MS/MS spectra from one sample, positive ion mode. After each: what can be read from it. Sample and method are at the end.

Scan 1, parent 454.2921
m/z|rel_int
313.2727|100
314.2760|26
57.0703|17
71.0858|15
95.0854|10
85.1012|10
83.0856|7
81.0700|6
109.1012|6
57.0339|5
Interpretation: Lipid: LPE 16:0 (C21H44NO7P, [M+H]+). The spectrum gives chain length, not branching or attachment site. tR 3.5 min.
Peak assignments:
- 57.0339: C3H5O+
- 57.0703: C4H9+
- 71.0858: C5H11+
- 81.0700: C6H9+
- 83.0856: C6H11+
- 85.1012: C6H13+
- 95.0854: C7H11+
- 109.1012: C8H13+
- 313.2727: C19H37O3+

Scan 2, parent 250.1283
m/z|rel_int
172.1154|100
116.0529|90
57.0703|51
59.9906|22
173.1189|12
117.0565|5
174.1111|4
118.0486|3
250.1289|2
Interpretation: Likely formula C11H23NOS2 ([M+H]+, ion C11H24NOS2+). Confidence 0.95. tR 3.5 min.
Peak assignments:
- 57.0703: C4H9+
- 59.9906: CH2NS+
- 116.0529: C5H10NS+
- 172.1154: C9H18NS+ (loss of C2H6OS)
- 250.1289: precursor
Chance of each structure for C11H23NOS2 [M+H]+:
- 2-hydroxyethyl N,N-dibutylcarbamodithioate, CCCCN(CCCC)C(=S)SCCO (44%)
- not listed (56%)

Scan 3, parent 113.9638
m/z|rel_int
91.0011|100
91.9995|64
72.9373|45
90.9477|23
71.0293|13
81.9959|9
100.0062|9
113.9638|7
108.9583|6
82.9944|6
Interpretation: Not annotated. tR 3.3 min.

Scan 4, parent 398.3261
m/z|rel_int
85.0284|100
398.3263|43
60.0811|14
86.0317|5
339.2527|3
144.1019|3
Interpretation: The ion is C23H44NO4+. Class: Fatty Acyls. Confidence 1.00. tR 3.5 min.
Peak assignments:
- 60.0811: C3H10N+
- 85.0284: C4H5O2+
- 398.3263: precursor

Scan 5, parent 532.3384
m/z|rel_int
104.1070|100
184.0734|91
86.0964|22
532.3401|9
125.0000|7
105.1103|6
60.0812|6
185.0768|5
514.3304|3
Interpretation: Lipid: LPC 19:3 (C27H50NO7P, [M+H]+). tR 3.5 min.
Peak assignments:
- 60.0812: C3H10N+
- 86.0964: C5H12N+
- 104.1070: C5H14NO+
- 125.0000: C2H6O4P+
- 184.0734: C5H15NO4P+
- 532.3401: precursor

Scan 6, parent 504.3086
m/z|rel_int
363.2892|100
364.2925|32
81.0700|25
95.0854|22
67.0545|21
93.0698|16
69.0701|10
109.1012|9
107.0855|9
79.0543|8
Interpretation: Fragments are those of a lysophosphatidylethanolamine. Mass fits LPE 20:3, C25H46NO7P, as [M+H]+. The chain is known only by its carbons and double bonds. tR 3.5 min.
Peak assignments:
- 67.0545: C5H7+
- 69.0701: C5H9+
- 79.0543: C6H7+
- 81.0700: C6H9+
- 93.0698: C7H9+
- 95.0854: C7H11+
- 107.0855: C8H11+
- 109.1012: C8H13+
- 363.2892: C23H39O3+

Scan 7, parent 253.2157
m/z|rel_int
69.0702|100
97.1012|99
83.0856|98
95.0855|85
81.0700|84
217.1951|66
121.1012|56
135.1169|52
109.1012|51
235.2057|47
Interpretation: The ion is C16H29O2+. Confidence 1.00. tR 3.4 min.
Peak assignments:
- 69.0702: C5H9+
- 81.0700: C6H9+
- 83.0856: C6H11+
- 95.0855: C7H11+
- 97.1012: C7H13+
- 109.1012: C8H13+
- 121.1012: C9H13+
- 135.1169: C10H15+
- 217.1951: C16H25+ (loss of 2 H2O)
- 235.2057: C16H27O+ (loss of H2O)

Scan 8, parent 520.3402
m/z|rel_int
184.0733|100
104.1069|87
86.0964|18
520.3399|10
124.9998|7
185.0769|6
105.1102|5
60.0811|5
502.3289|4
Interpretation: lysophosphatidylcholine; LPC 18:2; C26H50NO7P; [M+H]+. tR 3.6 min.
Peak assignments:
- 60.0811: C3H10N+
- 86.0964: C5H12N+
- 104.1069: C5H14NO+
- 124.9998: C2H6O4P+
- 184.0733: C5H15NO4P+
- 520.3399: precursor

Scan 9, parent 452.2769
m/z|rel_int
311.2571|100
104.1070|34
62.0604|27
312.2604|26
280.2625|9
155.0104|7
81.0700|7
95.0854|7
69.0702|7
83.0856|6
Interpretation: The ion is C21H43NO7P+. Confidence 1.00. tR 3.3 min.
Peak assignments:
- 62.0604: C2H8NO+
- 69.0702: C5H9+
- 81.0700: C6H9+
- 83.0856: C6H11+
- 95.0854: C7H11+
- 104.1070: C5H14NO+
- 155.0104: C3H8O5P+
- 280.2625: C18H34NO+
- 311.2571: C19H35O3+

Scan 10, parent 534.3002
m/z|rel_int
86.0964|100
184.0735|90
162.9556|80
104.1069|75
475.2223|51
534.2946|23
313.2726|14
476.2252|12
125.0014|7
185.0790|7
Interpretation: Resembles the [M+Na]+ spectrum of LPC 16:0 (m/z 518.3217); the precursor differs by +S -O. Ion C24H50NNaO6PS+, neutral C24H50NO6PS. The formula is firmer than the structure. tR 3.6 min.
Peak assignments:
- 86.0964: C5H12N+
- 104.1069: C5H14NO+
- 313.2726: C19H37O3+
- 475.2223: C21H41NaO6PS+ (loss of C3H9N)
- 534.2946: precursor

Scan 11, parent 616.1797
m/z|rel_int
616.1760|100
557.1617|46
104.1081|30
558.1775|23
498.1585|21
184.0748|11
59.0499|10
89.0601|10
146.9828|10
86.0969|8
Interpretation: Formula C26H26FN7O10 ([M+H]+), rings plus double bonds: 17. No structure assigned. tR 3.6 min.
Peak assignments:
- 59.0499: C3H7O+
- 86.0969: C5H12N+
- 89.0601: C4H9O2+
- 104.1081: C5H14NO+
- 146.9828: C3FN2O4+
- 498.1585: C18H24N7O10+
- 557.1617: C24H25N6O10+ (loss of C2H2FN)
- 558.1775: C24H25FN7O8+ (loss of C2H2O2)
- 616.1760: precursor

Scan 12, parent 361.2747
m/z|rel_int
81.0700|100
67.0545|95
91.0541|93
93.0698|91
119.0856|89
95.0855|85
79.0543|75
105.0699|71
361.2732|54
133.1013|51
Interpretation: The ion is C23H37O3+. Confidence 1.00. tR 3.4 min.
Peak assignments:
- 67.0545: C5H7+
- 79.0543: C6H7+
- 81.0700: C6H9+
- 91.0541: C7H7+
- 93.0698: C7H9+
- 95.0855: C7H11+
- 105.0699: C8H9+
- 119.0856: C9H11+
- 133.1013: C10H13+
- 361.2732: precursor

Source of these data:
Sample origin: Mus musculus
MS platform: Q-Exactive
Preparation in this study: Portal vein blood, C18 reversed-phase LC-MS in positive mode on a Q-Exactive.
Sample: method: C18 reversed-phase, positive mode, Q-Exactive; latitude and longitude as deposited: 32.84 N, 117.26 W; treatment: air (control); time: 4 weeks; genotype: LDLR knockout; material: portal vein blood; medium: high-fat diet
Title: Mouse Blood Metabolites
MassIVE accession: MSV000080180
